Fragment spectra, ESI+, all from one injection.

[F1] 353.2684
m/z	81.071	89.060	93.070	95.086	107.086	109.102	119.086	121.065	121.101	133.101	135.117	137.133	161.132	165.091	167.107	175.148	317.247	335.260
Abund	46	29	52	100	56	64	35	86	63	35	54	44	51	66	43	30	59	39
label	C6H9+	-	C7H9+	C7H11+	C8H11+	C8H13+	C9H11+	C8H9O+	C9H13+	-	C10H15+	C10H17+	C12H17+ (loss of C9H20O4)	C10H13O2+ (loss of C11H24O2)	C10H15O2+ (loss of C11H22O2)	C13H19+ (loss of C8H18O4)	-	C21H35O3+ (loss of H2O)
Ion C21H37O4+, likely [M+H]+ of C21H36O4; structure open. Confidence 0.95. It comes off at 642 s.
Candidates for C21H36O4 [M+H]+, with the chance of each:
  2-[2-[2-(4-nonylphenoxy)ethoxy]ethoxy]ethanol, CCCCCCCCCc1ccc(OCCOCCOCCO)cc1 (20%)
  none of these (80%)

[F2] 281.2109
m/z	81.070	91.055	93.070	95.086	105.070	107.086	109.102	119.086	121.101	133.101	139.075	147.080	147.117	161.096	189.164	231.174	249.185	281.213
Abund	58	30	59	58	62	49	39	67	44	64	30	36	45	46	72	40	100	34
label	C6H9+	C7H7+ (loss of C10H22O3)	C7H9+ (loss of C10H20O3)	C7H11+ (loss of C10H18O3)	C8H9+ (loss of C9H20O3)	C8H11+ (loss of C9H18O3)	C8H13+ (loss of C9H16O3)	C9H11+ (loss of C8H18O3)	C9H13+ (loss of C8H16O3)	-	C8H11O2+ (loss of C9H18O)	C10H11O+ (loss of C7H18O2)	C11H15+ (loss of C6H14O3)	-	C14H21+ (loss of C3H8O3)	C16H23O+ (loss of CH6O2)	C16H25O2+ (loss of CH4O)	C17H29O3+ precursor
Composition C17H29O3+; not identified further. Confidence 1.00. It comes off at 643 s.

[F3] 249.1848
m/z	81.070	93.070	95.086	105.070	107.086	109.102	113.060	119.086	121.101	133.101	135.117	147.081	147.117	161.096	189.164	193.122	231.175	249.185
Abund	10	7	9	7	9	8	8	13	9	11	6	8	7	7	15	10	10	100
label	C6H9+ (loss of C10H16O2)	C7H9+ (loss of C9H16O2)	C7H11+ (loss of C9H14O2)	C8H9+ (loss of C8H16O2)	C8H11+ (loss of C8H14O2)	C8H13+ (loss of C8H12O2)	C6H9O2+ (loss of C10H16)	C9H11+ (loss of C7H14O2)	C9H13+ (loss of C7H12O2)	-	C10H15+ (loss of C6H10O2)	C10H11O+ (loss of C6H14O)	C11H15+ (loss of C5H10O2)	C11H13O+ (loss of C5H12O)	C14H21+ (loss of C2H4O2)	C12H17O2+ (loss of C4H8)	C16H23O+ (loss of H2O)	C16H25O2+ precursor
Composition C16H25O2+; not identified further. Confidence 1.00. May be an in-source fragment of F2. It comes off at 643 s.

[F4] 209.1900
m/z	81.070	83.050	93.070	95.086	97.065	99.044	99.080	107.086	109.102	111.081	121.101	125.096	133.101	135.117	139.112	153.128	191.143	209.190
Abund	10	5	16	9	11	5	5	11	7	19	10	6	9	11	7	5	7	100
label	C6H9+ (loss of C8H16O)	C5H7O+ (loss of C9H18)	C7H9+ (loss of C7H16O)	C7H11+ (loss of C7H14O)	C6H9O+ (loss of C8H16)	-	C6H11O+ (loss of C8H14)	C8H11+ (loss of C6H14O)	C8H13+ (loss of C6H12O)	C7H11O+ (loss of C7H14)	C9H13+ (loss of C5H12O)	C8H13O+ (loss of C6H12)	-	C10H15+ (loss of C4H10O)	C9H15O+ (loss of C5H10)	C10H17O+ (loss of C4H8)	-	C14H25O+ precursor
Composition C14H25O+; not identified further. Confidence 1.00. It comes off at 644 s.

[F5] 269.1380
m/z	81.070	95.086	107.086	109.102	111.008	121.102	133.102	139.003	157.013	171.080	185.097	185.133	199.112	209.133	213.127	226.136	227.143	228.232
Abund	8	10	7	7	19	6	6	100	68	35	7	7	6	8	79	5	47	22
label	C6H9+ (loss of C8H12O5)	C7H11+ (loss of C7H10O5)	C8H11+ (loss of C6H10O5)	C8H13+ (loss of C6H8O5)	C5H3O3+ (loss of C9H18O2)	C9H13+ (loss of C5H8O5)	-	-	C6H5O5+ (loss of C8H16)	C12H11O+ (loss of C2H10O4)	C13H13O+ (loss of CH8O4)	-	-	-	-	-	-	-
Composition C14H21O5+; not identified further. Another ion of the same compound would help confirm this. Confidence 0.91. It comes off at 647 s.

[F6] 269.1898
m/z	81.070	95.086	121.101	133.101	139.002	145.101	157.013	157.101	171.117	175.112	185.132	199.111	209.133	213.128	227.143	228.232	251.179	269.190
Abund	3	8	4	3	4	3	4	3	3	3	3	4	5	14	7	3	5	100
label	C6H9+ (loss of C13H16O)	C7H11+ (loss of C12H14O)	C9H13+ (loss of C10H12O)	-	-	-	-	-	C13H15+ (loss of C6H10O)	C12H15O+ (loss of C7H10)	C14H17+ (loss of C5H8O)	C14H15O+ (loss of C5H10)	C16H17+ (loss of C3H8O)	C15H17O+ (loss of C4H8)	C16H19O+ (loss of C3H6)	-	-	C19H25O+ precursor
Composition C19H25O+; not identified further. Confidence 1.00. It comes off at 651 s.

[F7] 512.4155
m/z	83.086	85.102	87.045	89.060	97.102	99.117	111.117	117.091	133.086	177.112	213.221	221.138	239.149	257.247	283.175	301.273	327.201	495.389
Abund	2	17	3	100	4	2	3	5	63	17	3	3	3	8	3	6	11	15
label	C6H11+	C6H13+	C4H7O2+	C4H9O2+	C7H13+	C7H15+	C8H15+	C6H13O2+	-	C8H17O4+	C14H29O+	C10H21O5+	C10H23O6+	C16H33O2+	C12H27O7+	-	-	C26H55O8+ (loss of NH3)
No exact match. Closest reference: Polidocanol, CCCCCCCCCCCCOCCOCCOCCOCCOCCOCCOCCOCCOCCO ([M+NH4]+ 600.4681), shifted by -88.0524 (-C4H8O2). 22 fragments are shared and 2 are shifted. Likely C26H54O8, observed as [M+NH4]+. The formula is firmer than the structure. It comes off at 651 s.

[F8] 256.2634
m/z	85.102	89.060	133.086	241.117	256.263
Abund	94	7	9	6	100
label	C6H13+ (loss of C10H21NO)	-	-	-	C16H34NO+ precursor
Composition C16H34NO+; not identified further. Confidence 0.99. It comes off at 652 s.

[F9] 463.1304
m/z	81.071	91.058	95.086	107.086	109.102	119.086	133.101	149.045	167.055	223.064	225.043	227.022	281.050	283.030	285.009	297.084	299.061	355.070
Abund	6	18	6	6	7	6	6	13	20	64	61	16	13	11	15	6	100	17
label	-	C4H11S+	-	-	-	-	-	-	-	-	-	-	C16H8FNO3+•	C15H9NO3S+•	-	-	C16H13NO3S+•	C19H10F3N2O2+ (loss of C4H12OS)
[M+H-2H2O]+ of C23H25F3N2O5S; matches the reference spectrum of CC1CN(c2ccc(OC(F)(F)F)cc2)CC(C)N1S(=O)(=O)c1cccc2c1CC(C(=O)O)C2. No standard was run, so an isomer is possible. It comes off at 653 s.

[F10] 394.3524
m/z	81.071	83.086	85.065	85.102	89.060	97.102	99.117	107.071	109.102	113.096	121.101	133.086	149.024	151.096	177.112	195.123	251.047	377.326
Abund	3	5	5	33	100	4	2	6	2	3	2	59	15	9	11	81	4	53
label	-	C6H11+	C5H9O+	C6H13+	-	-	-	C4H11O3+	-	-	-	-	-	C6H15O4+	-	C8H19O5+ (loss of C13H29N)	-	-
Ion C21H48NO5+, likely [M+NH4]+ of C21H44O5; structure open. Likely class: Organooxygen compounds. Confidence 0.97. It comes off at 654 s.
Candidates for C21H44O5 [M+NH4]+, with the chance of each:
  2-[2-[2-(2-tridecoxyethoxy)ethoxy]ethoxy]ethanol, CCCCCCCCCCCCCOCCOCCOCCOCCO (39%)
  2-[2-[2-[2-(11-methyldodecoxy)ethoxy]ethoxy]ethoxy]ethanol, CC(C)CCCCCCCCCCOCCOCCOCCOCCO (11%)
  CCCCCCCCCC(C)CCOCCOCCOCCOCCO (in silico) (3%)
  none of these (47%)

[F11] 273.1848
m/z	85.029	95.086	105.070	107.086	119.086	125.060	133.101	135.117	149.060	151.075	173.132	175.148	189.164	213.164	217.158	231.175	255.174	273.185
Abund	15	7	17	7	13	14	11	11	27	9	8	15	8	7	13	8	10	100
label	C4H5O2+ (loss of C14H20)	C7H11+ (loss of C11H14O2)	C8H9+ (loss of C10H16O2)	C8H11+ (loss of C10H14O2)	C9H11+ (loss of C9H14O2)	C7H9O2+ (loss of C11H16)	-	C10H15+ (loss of C8H10O2)	C9H9O2+ (loss of C9H16)	C9H11O2+ (loss of C9H14)	C13H17+ (loss of C5H8O2)	C13H19+ (loss of C5H6O2)	C14H21+ (loss of C4H4O2)	C16H21+ (loss of C2H4O2)	C15H21O+ (loss of C3H4O)	C16H23O+ (loss of C2H2O)	C18H23O+ (loss of H2O)	C18H25O2+ precursor
Composition C18H25O2+; not identified further. Confidence 0.99. It comes off at 656 s.

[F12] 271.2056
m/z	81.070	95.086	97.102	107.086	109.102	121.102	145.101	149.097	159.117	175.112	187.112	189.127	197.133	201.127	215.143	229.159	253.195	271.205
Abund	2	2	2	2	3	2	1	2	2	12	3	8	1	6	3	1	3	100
label	C6H9+ (loss of C13H18O)	C7H11+ (loss of C12H16O)	C7H13+ (loss of C12H14O)	C8H11+ (loss of C11H16O)	C8H13+ (loss of C11H14O)	C9H13+ (loss of C10H14O)	-	C10H13O+ (loss of C9H14)	C12H15+ (loss of C7H12O)	C12H15O+ (loss of C7H12)	C13H15O+ (loss of C6H12)	C13H17O+ (loss of C6H10)	C15H17+ (loss of C4H10O)	C14H17O+ (loss of C5H10)	C15H19O+ (loss of C4H8)	C16H21O+ (loss of C3H6)	C19H25+ (loss of H2O)	C19H27O+ precursor
Composition C19H27O+; not identified further. Confidence 1.00. It comes off at 658 s.

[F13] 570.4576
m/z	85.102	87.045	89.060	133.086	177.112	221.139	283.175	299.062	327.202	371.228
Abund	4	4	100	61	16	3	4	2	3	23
label	C6H13+	-	C4H9O2+	-	C8H17O4+	-	-	-	-	C16H35O9+ (loss of C13H29N)
Ion C29H64NO9+, likely [M+NH4]+ of C29H60O9; structure open. Confidence 0.95. It comes off at 659 s.
Candidates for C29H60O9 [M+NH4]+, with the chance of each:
  CCCCCCCCCCCC(C)OCCOCCOCCOCCOCCOCCOCCOCCO (26%)
  CCCCCCCCCCCCCOCCOCCOCCOCCOCCOCCOCCOCCO (14%)
  CCCCCCCCCCC(CC)OCCOCCOCCOCCOCCOCCOCCOCCO (in silico) (4%)
  CCCCCCC(CCCCCC)OCCOCCOCCOCCOCCOCCOCCOCCO (in silico) (3%)
  none of these (53%)

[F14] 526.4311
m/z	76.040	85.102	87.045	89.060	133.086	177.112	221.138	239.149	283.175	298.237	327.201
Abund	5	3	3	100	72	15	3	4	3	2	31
Ion C27H60NO8+, likely [M+NH4]+ of C27H56O8; structure open. Likely class: Organooxygen compounds. Confidence 0.99. It comes off at 660 s.
Candidates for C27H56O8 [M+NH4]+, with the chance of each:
  CCCCCCCCCCCCCOCCOCCOCCOCCOCCOCCOCCO (19%)
  CCCCCCCCCCCC(C)OCCOCCOCCOCCOCCOCCOCCO (in silico) (10%)
  none of these (71%)

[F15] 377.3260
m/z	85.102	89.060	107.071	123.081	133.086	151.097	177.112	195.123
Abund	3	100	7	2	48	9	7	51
label	-	-	C4H11O3+	-	-	C6H15O4+	-	C8H19O5+ (loss of C13H26)
Ion C21H45O5+, likely [M+H]+ of C21H44O5; structure open. Likely class: Organooxygen compounds. Confidence 0.97. It comes off at 662 s.
Candidates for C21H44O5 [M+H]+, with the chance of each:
  2-[2-[2-(2-tridecoxyethoxy)ethoxy]ethoxy]ethanol, CCCCCCCCCCCCCOCCOCCOCCOCCO (46%)
  2-[2-[2-[2-(11-methyldodecoxy)ethoxy]ethoxy]ethoxy]ethanol, CC(C)CCCCCCCCCCOCCOCCOCCOCCO (3%)
  none of these (51%)

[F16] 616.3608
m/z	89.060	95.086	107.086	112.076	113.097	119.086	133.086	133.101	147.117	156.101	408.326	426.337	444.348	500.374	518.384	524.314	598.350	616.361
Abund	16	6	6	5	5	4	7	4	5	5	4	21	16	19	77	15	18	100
label	-	C7H11+	C8H11+	C6H10NO+	C7H13O+	C9H11+	-	-	C11H15+	-	-	C28H44NO2+ (loss of C3H11O7P)	C28H46NO3+ (loss of C3H9O6P)	-	C31H52NO5+ (loss of H3PO4)	C28H47NO6P+ (loss of C3H8O3)	-	C31H55NO9P+ precursor
C31H55NO9P+ fits the precursor and fragments; [M+H]+ of C31H54NO9P. Structure not assigned. It comes off at 662 s.

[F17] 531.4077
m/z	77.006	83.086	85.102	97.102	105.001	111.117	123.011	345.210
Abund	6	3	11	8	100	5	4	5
label	C2H5OS+	-	C6H13+	C7H13+	C3H5O2S+	C8H15+	-	C18H33O4S+ (loss of C12H26O)
Ion C30H59O5S+, likely [M+H]+ of C30H58O5S; structure open. Likely class: Carboxylic acids and derivatives. Confidence 0.98. It comes off at 663 s.
Candidates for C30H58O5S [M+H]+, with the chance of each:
  Didodecyl 3,3'-sulphinylbispropionate, CCCCCCCCCCCCOC(=O)CC[S+]([O-])CCC(=O)OCCCCCCCCCCCC (44%)
  CCCCCCCCCCCCOC(=O)CCSCCC(=O)OCCCCCCC(O)CCCCC (4%)
  CCCCCCCCCCCCOC(=O)CCSCC(O)C(=O)OCCCCCCCCCCCC (3%)
  CCCCCCCCCCCCOC(=O)CCSCCC(=O)OCCCCCCCCCCCCO (in silico) (3%)
  none of these (46%)

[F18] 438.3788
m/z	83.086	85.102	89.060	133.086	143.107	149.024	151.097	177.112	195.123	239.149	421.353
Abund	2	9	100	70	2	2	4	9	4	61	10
label	-	C6H13+	-	-	-	-	C6H15O4+	-	C8H19O5+	C10H23O6+ (loss of C13H29N)	C23H49O6+ (loss of NH3)
Ion C23H52NO6+, likely [M+NH4]+ of C23H48O6; structure open. Likely class: Organooxygen compounds. Confidence 0.98. It comes off at 664 s.
Candidates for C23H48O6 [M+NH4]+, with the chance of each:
  2-[2-[2-[2-(2-tridecoxyethoxy)ethoxy]ethoxy]ethoxy]ethanol, CCCCCCCCCCCCCOCCOCCOCCOCCOCCO (30%)
  none of these (70%)

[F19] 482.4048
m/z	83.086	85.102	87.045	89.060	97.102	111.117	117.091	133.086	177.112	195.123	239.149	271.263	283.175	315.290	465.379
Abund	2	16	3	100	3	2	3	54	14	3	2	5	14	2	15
label	-	C6H13+	-	-	-	-	-	-	-	-	-	-	C12H27O7+ (loss of C13H29N)	-	C25H53O7+ (loss of NH3)
Ion C25H56NO7+, likely [M+NH4]+ of C25H52O7; structure open. Likely class: Organooxygen compounds. Confidence 0.99. It comes off at 665 s.
Candidates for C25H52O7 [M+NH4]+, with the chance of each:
  CCCCCCCCCCCCCOCCOCCOCCOCCOCCOCCO (30%)
  CC(C)CCCCCCCCCCOCCOCCOCCOCCOCCOCCO (9%)
  none of these (61%)

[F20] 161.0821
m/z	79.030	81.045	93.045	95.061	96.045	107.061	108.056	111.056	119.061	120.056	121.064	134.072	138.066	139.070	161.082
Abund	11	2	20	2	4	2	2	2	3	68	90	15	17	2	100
label	C4H3N2+ (loss of C4H6N2)	-	C5H5N2+ (loss of C3H4N2)	-	-	-	-	-	-	C6H6N3+ (loss of C2H3N)	C6H7N3+•	C7H8N3+ (loss of HCN)	-	-	C8H9N4+ precursor
Composition C8H9N4+; not identified further. Confidence 1.00. It comes off at 668 s.

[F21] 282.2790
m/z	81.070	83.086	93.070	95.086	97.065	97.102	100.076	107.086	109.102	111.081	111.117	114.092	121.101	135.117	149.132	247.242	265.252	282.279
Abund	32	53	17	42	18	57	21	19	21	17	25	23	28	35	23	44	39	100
label	C6H9+	C6H11+ (loss of C12H25NO)	C7H9+ (loss of C11H27NO)	C7H11+ (loss of C11H25NO)	C6H9O+ (loss of C12H27N)	C7H13+ (loss of C11H23NO)	C5H10NO+ (loss of C13H26)	C8H11+ (loss of C10H25NO)	C8H13+ (loss of C10H23NO)	C7H11O+ (loss of C11H25N)	C8H15+ (loss of C10H21NO)	C6H12NO+ (loss of C12H24)	C9H13+ (loss of C9H23NO)	C10H15+ (loss of C8H21NO)	C11H17+ (loss of C7H19NO)	C18H31+ (loss of H2O + NH3)	C18H33O+ (loss of NH3)	C18H36NO+ precursor
Composition C18H36NO+; not identified further. Likely class: Fatty Acyls. May be an in-source fragment. Confidence 1.00. It comes off at 672 s.

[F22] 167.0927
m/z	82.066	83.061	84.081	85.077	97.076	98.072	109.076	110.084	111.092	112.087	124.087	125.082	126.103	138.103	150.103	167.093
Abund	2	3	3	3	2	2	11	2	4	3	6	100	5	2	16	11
label	-	-	-	-	-	-	C6H9N2+ (loss of CH2N2O)	-	C6H11N2+ (loss of CN2O)	-	C6H10N3+ (loss of HNCO)	C5H9N4+ (loss of C2H2O)	-	-	-	C7H11N4O+ precursor
Ion C7H11N4O+, likely [M+H]+ of C7H10N4O; structure open. Likely class: Organonitrogen compounds. Confidence 0.94. It comes off at 680 s.
Candidates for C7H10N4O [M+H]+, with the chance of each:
  CC(=O)Nc1nc(C)nc(C)n1 (in silico) (6%)
  CC(=O)Nc1nnc(C)c(C)n1 (in silico) (5%)
  N-[6-(methylamino)pyrimidin-4-yl]acetamide, CNc1cc(NC(C)=O)ncn1 (4%)
  none of these (85%)

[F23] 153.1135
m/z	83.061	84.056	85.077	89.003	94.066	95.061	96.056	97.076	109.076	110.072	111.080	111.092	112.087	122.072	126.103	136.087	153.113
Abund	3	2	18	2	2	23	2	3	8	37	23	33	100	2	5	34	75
label	-	-	C4H9N2+ (loss of C3H4N2)	-	-	C5H7N2+ (loss of C2H6N2)	-	-	C6H9N2+ (loss of CH4N2)	C5H8N3+ (loss of C2H5N)	-	C6H11N2+ (loss of CH2N2)	C5H10N3+ (loss of C2H3N)	-	C6H12N3+ (loss of HCN)	C7H10N3+ (loss of NH3)	C7H13N4+ precursor
Composition C7H13N4+; not identified further. Confidence 1.00. It comes off at 680 s.

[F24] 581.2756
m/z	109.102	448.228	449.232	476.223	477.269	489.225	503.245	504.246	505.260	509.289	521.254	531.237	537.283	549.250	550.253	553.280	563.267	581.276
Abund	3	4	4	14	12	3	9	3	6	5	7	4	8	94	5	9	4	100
label	-	C31H30NO2+ (loss of C3H7N3O3)	-	C32H30NO3+ (loss of C2H7N3O2)	-	-	C32H31N4O2+ (loss of C2H6O3)	-	C32H33N4O2+ (loss of C2H4O3)	-	-	-	-	C33H33N4O4+ (loss of CH4O)	-	-	C34H35N4O4+ (loss of H2O)	C34H37N4O5+ precursor
Ion C34H37N4O5+, likely [M+H]+ of C34H36N4O5; structure open. Likely class: Tetrapyrroles and derivatives. Confidence 0.94. It comes off at 686 s.
Candidates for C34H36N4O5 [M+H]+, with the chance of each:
  C=CC1=C(C)c2cc3nc(c4c5[nH]c(cc6[nH]c(cc1n2)C(C)C6CC)c(C)c5C(=O)OC4=O)C(CCC(=O)OC)C3C (33%)
  none of these (67%)

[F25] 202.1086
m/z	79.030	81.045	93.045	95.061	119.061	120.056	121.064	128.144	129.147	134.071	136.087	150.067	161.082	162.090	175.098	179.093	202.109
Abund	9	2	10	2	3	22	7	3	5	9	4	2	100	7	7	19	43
label	C4H3N2+ (loss of C6H9N3)	-	C5H5N2+ (loss of C5H7N3)	-	-	C6H6N3+ (loss of C4H6N2)	-	-	-	C7H8N3+ (loss of C3H4N2)	C7H10N3+ (loss of C3H2N2)	-	C8H9N4+ (loss of C2H3N)	-	C9H11N4+ (loss of HCN)	-	C10H12N5+ precursor
Composition C10H12N5+; not identified further. Confidence 0.99. It comes off at 686 s.

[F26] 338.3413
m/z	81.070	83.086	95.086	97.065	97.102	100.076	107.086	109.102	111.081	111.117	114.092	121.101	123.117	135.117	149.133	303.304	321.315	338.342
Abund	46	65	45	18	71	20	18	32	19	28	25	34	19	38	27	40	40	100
label	C6H9+	C6H11+	C7H11+	C6H9O+	C7H13+	C5H10NO+	C8H11+	C8H13+	C7H11O+	C8H15+	C6H12NO+	C9H13+	C9H15+	C10H15+	C11H17+ (loss of C11H27NO)	-	-	C22H44NO+ precursor
Composition C22H44NO+; not identified further. Confidence 1.00. It comes off at 689 s.

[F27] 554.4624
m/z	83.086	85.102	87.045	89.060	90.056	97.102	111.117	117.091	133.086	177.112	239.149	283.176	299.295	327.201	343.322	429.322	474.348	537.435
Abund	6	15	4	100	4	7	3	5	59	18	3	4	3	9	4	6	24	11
label	C6H11+	C6H13+	C4H7O2+	-	-	C7H13+	C8H15+	C6H13O2+	-	-	C10H23O6+	C12H27O7+	-	-	-	-	-	-
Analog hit: Polidocanol | CCCCCCCCCCCCOCCOCCOCCOCCOCCOCCOCCOCCOCCO | [M+NH4]+ | delta -46.0055 | -CH2O2. 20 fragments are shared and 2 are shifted. Likely C29H60O8, observed as [M+NH4]+. The scaffold is a hypothesis. It comes off at 692 s.

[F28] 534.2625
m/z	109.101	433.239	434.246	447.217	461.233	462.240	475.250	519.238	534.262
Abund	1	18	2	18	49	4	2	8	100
Unassigned. It comes off at 692 s.

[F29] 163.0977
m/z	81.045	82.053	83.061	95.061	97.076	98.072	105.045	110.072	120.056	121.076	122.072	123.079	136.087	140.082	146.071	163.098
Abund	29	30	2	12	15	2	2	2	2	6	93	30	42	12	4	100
label	C4H5N2+ (loss of C4H6N2)	-	-	C5H7N2+ (loss of C3H4N2)	C5H9N2+ (loss of C3H2N2)	-	-	-	-	C7H9N2+ (loss of CH2N2)	C6H8N3+ (loss of C2H3N)	C6H9N3+•	C7H10N3+ (loss of HCN)	-	C8H8N3+ (loss of NH3)	C8H11N4+ precursor
Composition C8H11N4+; not identified further. Confidence 1.00. It comes off at 694 s.

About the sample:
Source given for the study: environmental samples
MS platform: Q Exactive
Preparation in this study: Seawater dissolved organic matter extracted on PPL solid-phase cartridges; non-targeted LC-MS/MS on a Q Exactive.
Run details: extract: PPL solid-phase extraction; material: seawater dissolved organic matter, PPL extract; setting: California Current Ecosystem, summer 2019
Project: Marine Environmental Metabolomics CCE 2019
